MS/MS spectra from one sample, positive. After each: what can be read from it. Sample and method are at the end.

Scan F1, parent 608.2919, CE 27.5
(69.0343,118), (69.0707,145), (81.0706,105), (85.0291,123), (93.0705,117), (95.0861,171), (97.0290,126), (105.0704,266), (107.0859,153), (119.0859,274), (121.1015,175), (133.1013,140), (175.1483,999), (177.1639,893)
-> Ion C27H46NO14+, likely [M+NH4]+ of C27H42O14; structure open. Estimated probability 0.97.
Annotated peaks: 69.0343: C4H5O+; 69.0707: C5H9+; 81.0706: C6H9+; 85.0291: C4H5O2+; 93.0705: C7H9+; 95.0861: C7H11+; 97.0290: C5H5O2+; 105.0704: C8H9+; 107.0859: C8H11+; 119.0859: C9H11+; 121.1015: C9H13+; 133.1013: C10H13+; 175.1483: C13H19+; 177.1639: C13H21+

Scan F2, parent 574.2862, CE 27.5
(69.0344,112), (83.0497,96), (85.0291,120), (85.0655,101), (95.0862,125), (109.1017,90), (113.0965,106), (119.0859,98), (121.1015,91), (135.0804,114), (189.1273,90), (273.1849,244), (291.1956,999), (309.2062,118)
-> Ion C27H44NO12+, likely [M+NH4]+ of C27H40O12; structure open. Estimated probability 0.97.
Annotated peaks: 69.0344: C4H5O+; 83.0497: C5H7O+; 85.0291: C4H5O2+; 85.0655: C5H9O+; 95.0862: C7H11+; 109.1017: C8H13+; 113.0965: C7H13O+; 119.0859: C9H11+; 121.1015: C9H13+; 135.0804: C9H11O+; 189.1273: C13H17O+; 273.1849: C18H25O2+; 291.1956: C18H27O3+; 309.2062: C18H29O4+

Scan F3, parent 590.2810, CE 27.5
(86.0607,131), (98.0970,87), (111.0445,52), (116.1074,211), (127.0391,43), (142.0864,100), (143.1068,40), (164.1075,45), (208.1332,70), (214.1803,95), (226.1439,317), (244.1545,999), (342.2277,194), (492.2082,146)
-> Ion formula probably C27H44NO13+. Estimated probability 0.81.
Annotated peaks: 86.0607: C4H8NO+; 98.0970: C6H12N+; 111.0445: C6H7O2+; 116.1074: C6H14NO+; 127.0391: C6H7O3+; 142.0864: C7H12NO2+; 143.1068: C8H15O2+; 164.1075: C10H14NO+; 208.1332: C12H18NO2+; 214.1803: C12H24NO2+; 226.1439: C12H20NO3+; 244.1545: C12H22NO4+; 342.2277: C18H32NO5+; 492.2082: C21H34NO12+ (loss of C6H10O)

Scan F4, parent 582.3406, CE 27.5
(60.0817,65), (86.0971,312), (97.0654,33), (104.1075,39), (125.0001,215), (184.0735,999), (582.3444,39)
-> No annotation.

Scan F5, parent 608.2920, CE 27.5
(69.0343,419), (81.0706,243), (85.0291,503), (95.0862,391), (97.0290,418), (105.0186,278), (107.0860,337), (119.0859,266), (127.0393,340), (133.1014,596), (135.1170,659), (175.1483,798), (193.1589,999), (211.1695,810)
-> Ion C27H46NO14+, likely [M+NH4]+ of C27H42O14; structure open. Estimated probability 0.93.
Annotated peaks: 69.0343: C4H5O+; 81.0706: C6H9+; 85.0291: C4H5O2+; 95.0862: C7H11+; 97.0290: C5H5O2+; 105.0186: C3H5O4+; 107.0860: C8H11+; 119.0859: C9H11+; 127.0393: C6H7O3+; 133.1014: C10H13+; 135.1170: C10H15+; 175.1483: C13H19+; 193.1589: C13H21O+; 211.1695: C13H23O2+

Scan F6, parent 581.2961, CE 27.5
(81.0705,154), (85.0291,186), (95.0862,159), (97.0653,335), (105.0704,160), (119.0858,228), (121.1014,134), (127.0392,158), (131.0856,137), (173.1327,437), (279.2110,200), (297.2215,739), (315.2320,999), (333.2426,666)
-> Ion C30H45O11+, likely [M+H]+ of C30H44O11; structure open. Likely class: Steroids and steroid derivatives. Estimated probability 0.96.
Annotated peaks: 81.0705: C6H9+; 85.0291: C4H5O2+; 95.0862: C7H11+; 97.0653: C6H9O+; 105.0704: C8H9+; 119.0858: C9H11+; 121.1014: C9H13+; 127.0392: C6H7O3+; 131.0856: C10H11+; 173.1327: C13H17+; 279.2110: C21H27+; 297.2215: C21H29O+; 315.2320: C21H31O2+; 333.2426: C21H33O3+

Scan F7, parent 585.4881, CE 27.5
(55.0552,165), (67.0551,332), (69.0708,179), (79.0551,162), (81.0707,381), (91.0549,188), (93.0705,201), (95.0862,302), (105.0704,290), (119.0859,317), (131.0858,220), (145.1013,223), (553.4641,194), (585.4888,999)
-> The ion is C38H65O4+. Estimated probability 0.96.
Annotated peaks: 55.0552: C4H7+; 67.0551: C5H7+; 69.0708: C5H9+; 79.0551: C6H7+; 81.0707: C6H9+; 91.0549: C7H7+; 93.0705: C7H9+; 95.0862: C7H11+; 105.0704: C8H9+; 119.0859: C9H11+; 131.0858: C10H11+; 145.1013: C11H13+; 553.4641: C37H61O3+ (loss of CH4O); 585.4888: precursor

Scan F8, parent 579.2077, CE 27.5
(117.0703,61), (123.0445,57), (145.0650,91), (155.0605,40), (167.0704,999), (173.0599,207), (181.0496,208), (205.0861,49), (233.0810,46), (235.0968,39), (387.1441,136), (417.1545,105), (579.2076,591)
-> The ion is C28H35O13+. Likely class: Lignan glycosides. Estimated probability 1.00.
Annotated peaks: 117.0703: C9H9+; 123.0445: C7H7O2+; 145.0650: C10H9O+; 167.0704: C9H11O3+; 173.0599: C11H9O2+; 181.0496: C9H9O4+; 205.0861: C12H13O3+; 233.0810: C13H13O4+; 387.1441: C21H23O7+ (loss of C7H12O6); 417.1545: C22H25O8+ (loss of C6H10O5); 579.2076: precursor

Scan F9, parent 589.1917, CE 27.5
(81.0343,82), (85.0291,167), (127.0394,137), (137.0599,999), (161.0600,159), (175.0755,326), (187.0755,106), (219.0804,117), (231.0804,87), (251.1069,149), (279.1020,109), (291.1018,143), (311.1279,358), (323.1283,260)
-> The ion is C29H33O13+. Estimated probability 0.99.
Annotated peaks: 81.0343: C5H5O+; 85.0291: C4H5O2+; 127.0394: C6H7O3+; 137.0599: C8H9O2+; 161.0600: C10H9O2+; 175.0755: C11H11O2+; 187.0755: C12H11O2+; 219.0804: C16H11O+; 231.0804: C17H11O+; 251.1069: C17H15O2+; 279.1020: C18H15O3+; 291.1018: C19H15O3+; 311.1279: C19H19O4+; 323.1283: C20H19O4+

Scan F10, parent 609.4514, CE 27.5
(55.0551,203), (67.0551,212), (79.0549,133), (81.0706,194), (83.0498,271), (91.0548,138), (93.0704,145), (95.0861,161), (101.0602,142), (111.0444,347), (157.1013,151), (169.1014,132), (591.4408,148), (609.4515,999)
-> The ion is C39H61O5+. Estimated probability 0.95.
Annotated peaks: 55.0551: C4H7+; 67.0551: C5H7+; 79.0549: C6H7+; 81.0706: C6H9+; 83.0498: C5H7O+; 91.0548: C7H7+; 93.0704: C7H9+; 95.0861: C7H11+; 101.0602: C5H9O2+; 111.0444: C6H7O2+; 157.1013: C12H13+; 169.1014: C13H13+; 591.4408: C39H59O4+ (loss of H2O); 609.4515: precursor

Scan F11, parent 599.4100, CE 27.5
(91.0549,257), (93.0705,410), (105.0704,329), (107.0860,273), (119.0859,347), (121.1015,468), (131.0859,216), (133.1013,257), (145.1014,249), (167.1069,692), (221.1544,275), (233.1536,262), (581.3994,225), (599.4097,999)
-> The ion is C40H55O4+. Likely class: Prenol lipids. Estimated probability 0.94.
Annotated peaks: 91.0549: C7H7+; 93.0705: C7H9+; 105.0704: C8H9+; 107.0860: C8H11+; 119.0859: C9H11+; 121.1015: C9H13+; 131.0859: C10H11+; 133.1013: C10H13+; 145.1014: C11H13+; 167.1069: C10H15O2+; 221.1544: C14H21O2+; 233.1536: C15H21O2+; 581.3994: C40H53O3+ (loss of H2O); 599.4097: precursor

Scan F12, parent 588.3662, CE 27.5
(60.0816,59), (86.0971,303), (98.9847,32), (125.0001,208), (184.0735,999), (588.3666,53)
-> [M+H]+ of PC 22:3, C30H54NO8P. Estimated probability 0.93.
Annotated peaks: 60.0816: C3H10N+; 86.0971: C5H12N+; 125.0001: C2H6O4P+; 184.0735: C5H15NO4P+; 588.3666: precursor

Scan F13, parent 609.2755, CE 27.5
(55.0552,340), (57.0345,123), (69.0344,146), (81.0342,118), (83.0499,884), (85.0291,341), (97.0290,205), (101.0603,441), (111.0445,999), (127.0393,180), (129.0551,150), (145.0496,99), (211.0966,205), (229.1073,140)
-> The ion is C27H45O15+. Estimated probability 0.99.
Annotated peaks: 55.0552: C4H7+; 57.0345: C3H5O+; 69.0344: C4H5O+; 81.0342: C5H5O+; 83.0499: C5H7O+; 85.0291: C4H5O2+; 97.0290: C5H5O2+; 101.0603: C5H9O2+; 111.0445: C6H7O2+; 127.0393: C6H7O3+; 129.0551: C6H9O3+; 145.0496: C6H9O4+; 211.0966: C11H15O4+; 229.1073: C11H17O5+

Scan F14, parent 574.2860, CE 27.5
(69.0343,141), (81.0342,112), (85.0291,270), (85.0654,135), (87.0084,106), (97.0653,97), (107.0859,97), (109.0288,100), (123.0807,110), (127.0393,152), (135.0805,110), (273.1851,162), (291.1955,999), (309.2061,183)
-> Ion C27H44NO12+, likely [M+NH4]+ of C27H40O12; structure open. Estimated probability 0.96.
Annotated peaks: 69.0343: C4H5O+; 81.0342: C5H5O+; 85.0291: C4H5O2+; 85.0654: C5H9O+; 87.0084: C3H3O3+; 97.0653: C6H9O+; 107.0859: C8H11+; 109.0288: C6H5O2+; 123.0807: C8H11O+; 127.0393: C6H7O3+; 135.0805: C9H11O+; 273.1851: C18H25O2+; 291.1955: C18H27O3+; 309.2061: C18H29O4+

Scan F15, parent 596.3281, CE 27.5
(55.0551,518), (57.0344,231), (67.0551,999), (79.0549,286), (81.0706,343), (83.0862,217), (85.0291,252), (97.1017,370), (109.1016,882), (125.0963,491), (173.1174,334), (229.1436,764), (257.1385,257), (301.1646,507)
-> Ion C27H50NO13+, likely [M+NH4]+ of C27H46O13; structure open. Estimated probability 0.93.
Annotated peaks: 55.0551: C4H7+; 57.0344: C3H5O+; 67.0551: C5H7+; 79.0549: C6H7+; 81.0706: C6H9+; 83.0862: C6H11+; 85.0291: C4H5O2+; 97.1017: C7H13+; 109.1016: C8H13+; 125.0963: C8H13O+; 173.1174: C9H17O3+; 229.1436: C12H21O4+; 257.1385: C13H21O5+; 301.1646: C15H25O6+

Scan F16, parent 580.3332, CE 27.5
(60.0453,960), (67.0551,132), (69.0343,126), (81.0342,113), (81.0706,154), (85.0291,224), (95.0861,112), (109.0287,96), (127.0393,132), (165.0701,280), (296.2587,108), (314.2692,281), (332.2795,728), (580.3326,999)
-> Ion C27H50NO12+, likely [M+H]+ of C27H49NO12; structure open. Estimated probability 0.96.
Annotated peaks: 60.0453: C2H6NO+; 67.0551: C5H7+; 69.0343: C4H5O+; 81.0342: C5H5O+; 81.0706: C6H9+; 85.0291: C4H5O2+; 95.0861: C7H11+; 109.0287: C6H5O2+; 127.0393: C6H7O3+; 165.0701: C13H9+; 296.2587: C18H34NO2+; 314.2692: C18H36NO3+; 332.2795: C18H38NO4+; 580.3326: precursor

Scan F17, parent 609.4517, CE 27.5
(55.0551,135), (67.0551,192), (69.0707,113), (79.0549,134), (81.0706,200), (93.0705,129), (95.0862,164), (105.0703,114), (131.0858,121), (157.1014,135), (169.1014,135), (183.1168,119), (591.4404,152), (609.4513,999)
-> The ion is C39H61O5+. Estimated probability 0.95.
Annotated peaks: 55.0551: C4H7+; 67.0551: C5H7+; 69.0707: C5H9+; 79.0549: C6H7+; 81.0706: C6H9+; 93.0705: C7H9+; 95.0862: C7H11+; 105.0703: C8H9+; 131.0858: C10H11+; 157.1014: C12H13+; 169.1014: C13H13+; 183.1168: C14H15+; 591.4404: C39H59O4+ (loss of H2O); 609.4513: precursor

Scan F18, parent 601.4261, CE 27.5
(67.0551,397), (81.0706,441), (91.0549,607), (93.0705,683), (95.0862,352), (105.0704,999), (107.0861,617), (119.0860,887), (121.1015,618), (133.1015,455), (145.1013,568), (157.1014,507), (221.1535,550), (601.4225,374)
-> The ion is C40H57O4+. Estimated probability 0.99.
Annotated peaks: 67.0551: C5H7+; 81.0706: C6H9+; 91.0549: C7H7+; 93.0705: C7H9+; 95.0862: C7H11+; 105.0704: C8H9+; 107.0861: C8H11+; 119.0860: C9H11+; 121.1015: C9H13+; 133.1015: C10H13+; 145.1013: C11H13+; 157.1014: C12H13+; 221.1535: C14H21O2+; 601.4225: precursor

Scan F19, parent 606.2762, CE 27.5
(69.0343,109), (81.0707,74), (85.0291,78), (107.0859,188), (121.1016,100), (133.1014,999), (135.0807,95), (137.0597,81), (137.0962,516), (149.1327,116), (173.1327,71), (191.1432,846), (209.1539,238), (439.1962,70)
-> Ion C27H44NO14+, likely [M+NH4]+ of C27H40O14; structure open. Likely class: Fatty Acyls. Estimated probability 1.00.
Candidates for C27H40O14 [M+NH4]+, with the chance of each: CC1=CC(=O)CC(C)(C)C1C=CC(C)OC1OC(COC(=O)CC(=O)O)C(O)C(O)C1OC1OCC(O)(CO)C1O (in silico), p=0.12; something else, p=0.88
Annotated peaks: 69.0343: C4H5O+; 81.0707: C6H9+; 85.0291: C4H5O2+; 107.0859: C8H11+; 121.1016: C9H13+; 133.1014: C10H13+; 135.0807: C9H11O+; 137.0597: C8H9O2+; 137.0962: C9H13O+; 149.1327: C11H17+; 173.1327: C13H17+; 191.1432: C13H19O+; 209.1539: C13H21O2+; 439.1962: C22H31O9+ (loss of C5H13NO5)

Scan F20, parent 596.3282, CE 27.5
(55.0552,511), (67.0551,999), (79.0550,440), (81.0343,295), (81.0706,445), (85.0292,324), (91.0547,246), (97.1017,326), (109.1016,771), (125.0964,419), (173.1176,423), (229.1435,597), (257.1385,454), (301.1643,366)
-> Ion C27H50NO13+, likely [M+NH4]+ of C27H46O13; structure open. Estimated probability 0.93.
Annotated peaks: 55.0552: C4H7+; 67.0551: C5H7+; 79.0550: C6H7+; 81.0343: C5H5O+; 81.0706: C6H9+; 85.0292: C4H5O2+; 91.0547: C7H7+; 97.1017: C7H13+; 109.1016: C8H13+; 125.0964: C8H13O+; 173.1176: C9H17O3+; 229.1435: C12H21O4+; 257.1385: C13H21O5+; 301.1643: C15H25O6+

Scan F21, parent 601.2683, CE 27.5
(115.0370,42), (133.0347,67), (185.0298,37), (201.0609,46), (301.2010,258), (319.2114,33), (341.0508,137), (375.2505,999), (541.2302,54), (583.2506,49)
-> No confident match or formula.

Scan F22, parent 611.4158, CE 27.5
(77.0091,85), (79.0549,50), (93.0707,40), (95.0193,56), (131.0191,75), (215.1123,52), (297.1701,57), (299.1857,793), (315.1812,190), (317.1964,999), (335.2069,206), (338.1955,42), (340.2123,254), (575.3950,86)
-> Not annotated.

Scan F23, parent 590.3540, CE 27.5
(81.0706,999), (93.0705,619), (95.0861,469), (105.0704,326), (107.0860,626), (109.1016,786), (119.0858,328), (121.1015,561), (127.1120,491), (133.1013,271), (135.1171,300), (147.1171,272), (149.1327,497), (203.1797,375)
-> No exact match. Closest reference: a known compound, C=C1C(OC2OC(CO)C(O)C(O)C2O)CC2C(C)(C)C(O)CCC2(C)C1CCC(C)=CCOC(=O)CC(=O)O ([M+NH4]+ 588.3378), shifted by +2.0157 (+H2). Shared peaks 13, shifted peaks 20. So [M+NH4]+ of C29H48O11. The formula is firmer than the structure.
Annotated peaks: 81.0706: C6H9+; 93.0705: C7H9+; 95.0861: C7H11+; 105.0704: C8H9+; 107.0860: C8H11+; 109.1016: C8H13+; 119.0858: C9H11+; 121.1015: C9H13+; 133.1013: C10H13+; 135.1171: C10H15+; 147.1171: C11H15+; 149.1327: C11H17+; 203.1797: C15H23+

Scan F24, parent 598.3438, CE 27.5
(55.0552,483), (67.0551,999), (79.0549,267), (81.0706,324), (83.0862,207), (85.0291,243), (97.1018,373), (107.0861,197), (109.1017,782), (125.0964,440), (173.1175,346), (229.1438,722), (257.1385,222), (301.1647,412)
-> Ion C27H52NO13+, likely [M+NH4]+ of C27H48O13; structure open. Estimated probability 0.97.
Annotated peaks: 55.0552: C4H7+; 67.0551: C5H7+; 79.0549: C6H7+; 81.0706: C6H9+; 83.0862: C6H11+; 85.0291: C4H5O2+; 97.1018: C7H13+; 107.0861: C8H11+; 109.1017: C8H13+; 125.0964: C8H13O+; 173.1175: C9H17O3+; 229.1438: C12H21O4+; 257.1385: C13H21O5+; 301.1647: C15H25O6+

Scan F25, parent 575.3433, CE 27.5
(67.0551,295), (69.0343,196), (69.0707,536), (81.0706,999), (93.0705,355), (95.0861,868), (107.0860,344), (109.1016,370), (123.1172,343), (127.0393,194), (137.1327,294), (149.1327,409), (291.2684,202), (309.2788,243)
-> The ion is C29H51O11+. Likely class: Prenol lipids. Estimated probability 0.93.
Annotated peaks: 67.0551: C5H7+; 69.0343: C4H5O+; 69.0707: C5H9+; 81.0706: C6H9+; 93.0705: C7H9+; 95.0861: C7H11+; 107.0860: C8H11+; 109.1016: C8H13+; 123.1172: C9H15+; 127.0393: C6H7O3+; 137.1327: C10H17+; 149.1327: C11H17+; 291.2684: C20H35O+; 309.2788: C20H37O2+

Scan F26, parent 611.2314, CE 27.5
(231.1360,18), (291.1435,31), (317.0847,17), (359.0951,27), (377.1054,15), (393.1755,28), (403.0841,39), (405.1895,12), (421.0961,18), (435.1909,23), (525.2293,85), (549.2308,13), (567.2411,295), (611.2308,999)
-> Ion C27H40NaO14+, likely [M+Na]+ of C27H40O14; structure open. Estimated probability 0.95.
Candidates for C27H40O14 [M+Na]+, with the chance of each: CC1=CC(=O)CC(C)(C)C1C=CC(C)OC1OC(COC(=O)CC(=O)O)C(O)C(O)C1OC1OCC(O)(CO)C1O (in silico), p=0.20; something else, p=0.80
Annotated peaks: 231.1360: C13H20NaO2+; 317.0847: C11H18NaO9+; 359.0951: C13H20NaO10+; 377.1054: C13H22NaO11+; 405.1895: C20H30NaO7+; 421.0961: C14H22NaO13+ (loss of C13H18O); 549.2308: C26H38NaO11+ (loss of CH2O3); 567.2411: C26H40NaO12+ (loss of CO2); 611.2308: precursor

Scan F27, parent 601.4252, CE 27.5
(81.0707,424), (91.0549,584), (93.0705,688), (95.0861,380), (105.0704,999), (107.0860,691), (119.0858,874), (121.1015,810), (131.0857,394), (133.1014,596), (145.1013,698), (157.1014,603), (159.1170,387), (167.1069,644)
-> The ion is C40H57O4+. Likely class: Prenol lipids. Estimated probability 0.99.
Annotated peaks: 81.0707: C6H9+; 91.0549: C7H7+; 93.0705: C7H9+; 95.0861: C7H11+; 105.0704: C8H9+; 107.0860: C8H11+; 119.0858: C9H11+; 121.1015: C9H13+; 131.0857: C10H11+; 133.1014: C10H13+; 145.1013: C11H13+; 157.1014: C12H13+; 159.1170: C12H15+; 167.1069: C10H15O2+

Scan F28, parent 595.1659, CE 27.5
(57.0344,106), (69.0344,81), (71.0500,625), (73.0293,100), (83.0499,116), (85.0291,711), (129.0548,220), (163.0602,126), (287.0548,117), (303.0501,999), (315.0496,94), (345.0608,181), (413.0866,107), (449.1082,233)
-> The ion is C27H31O15+. Likely class: Flavonoids. Estimated probability 1.00.
Annotated peaks: 57.0344: C3H5O+; 69.0344: C4H5O+; 71.0500: C4H7O+; 73.0293: C3H5O2+; 83.0499: C5H7O+; 85.0291: C4H5O2+; 129.0548: C6H9O3+; 163.0602: C6H11O5+; 287.0548: C15H11O6+; 303.0501: C15H11O7+; 345.0608: C17H13O8+; 413.0866: C21H17O9+ (loss of C6H14O6); 449.1082: C21H21O11+ (loss of C6H10O4)

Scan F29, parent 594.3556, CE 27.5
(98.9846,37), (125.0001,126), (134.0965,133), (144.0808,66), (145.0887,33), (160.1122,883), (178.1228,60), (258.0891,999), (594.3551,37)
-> Level 4: C32H52NO7P | [M+H]+.
Annotated peaks: 125.0001: C2H6O4P+; 134.0965: C9H12N+; 144.0808: C10H10N+; 160.1122: C11H14N+; 178.1228: C11H16NO+; 258.0891: C11H17NO4P+; 594.3551: precursor

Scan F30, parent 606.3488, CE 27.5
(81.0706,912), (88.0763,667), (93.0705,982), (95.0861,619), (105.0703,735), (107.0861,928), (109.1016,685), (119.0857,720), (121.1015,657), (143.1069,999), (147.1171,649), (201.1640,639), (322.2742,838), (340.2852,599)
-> The ion is C29H52NO12+. Estimated probability 0.94.
Annotated peaks: 81.0706: C6H9+; 93.0705: C7H9+; 95.0861: C7H11+; 105.0703: C8H9+; 107.0861: C8H11+; 109.1016: C8H13+; 119.0857: C9H11+; 121.1015: C9H13+; 143.1069: C8H15O2+; 147.1171: C11H15+; 201.1640: C15H21+; 322.2742: C20H36NO2+; 340.2852: C20H38NO3+

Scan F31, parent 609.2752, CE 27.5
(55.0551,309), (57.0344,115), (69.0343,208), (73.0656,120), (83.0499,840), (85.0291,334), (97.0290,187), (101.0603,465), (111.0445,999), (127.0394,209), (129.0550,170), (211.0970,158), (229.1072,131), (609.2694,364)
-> The ion is C27H45O15+. Estimated probability 0.99.
Annotated peaks: 55.0551: C4H7+; 57.0344: C3H5O+; 69.0343: C4H5O+; 73.0656: C4H9O+; 83.0499: C5H7O+; 85.0291: C4H5O2+; 97.0290: C5H5O2+; 101.0603: C5H9O2+; 111.0445: C6H7O2+; 127.0394: C6H7O3+; 129.0550: C6H9O3+; 211.0970: C11H15O4+; 229.1072: C11H17O5+

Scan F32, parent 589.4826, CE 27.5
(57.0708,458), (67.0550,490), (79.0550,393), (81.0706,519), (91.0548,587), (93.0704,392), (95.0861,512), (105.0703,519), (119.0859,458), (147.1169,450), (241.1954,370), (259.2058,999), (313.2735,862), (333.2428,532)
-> Ion C37H65O5+, likely [M+H]+ of C37H64O5; structure open. Likely class: Glycerolipids. Estimated probability 0.91.
Annotated peaks: 57.0708: C4H9+; 67.0550: C5H7+; 79.0550: C6H7+; 81.0706: C6H9+; 91.0548: C7H7+; 93.0704: C7H9+; 95.0861: C7H11+; 105.0703: C8H9+; 119.0859: C9H11+; 147.1169: C11H15+; 241.1954: C18H25+; 259.2058: C18H27O+; 313.2735: C19H37O3+; 333.2428: C21H33O3+

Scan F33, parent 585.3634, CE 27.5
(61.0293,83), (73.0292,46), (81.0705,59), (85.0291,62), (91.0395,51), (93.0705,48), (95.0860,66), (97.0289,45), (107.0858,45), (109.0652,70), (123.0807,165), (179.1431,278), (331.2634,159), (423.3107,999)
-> The ion is C31H53O10+. Estimated probability 0.93.
Annotated peaks: 61.0293: C2H5O2+; 73.0292: C3H5O2+; 81.0705: C6H9+; 85.0291: C4H5O2+; 91.0395: C3H7O3+; 93.0705: C7H9+; 95.0860: C7H11+; 97.0289: C5H5O2+; 107.0858: C8H11+; 109.0652: C7H9O+; 123.0807: C8H11O+; 179.1431: C12H19O+; 331.2634: C22H35O2+; 423.3107: C25H43O5+ (loss of C6H10O5)

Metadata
Species named by the depositors: Calystegia hederacea
Mass spectrometer: Q Exactive
Study: Reference metabolome of Calystegia hederacea, several tissues, redundant spectra removed
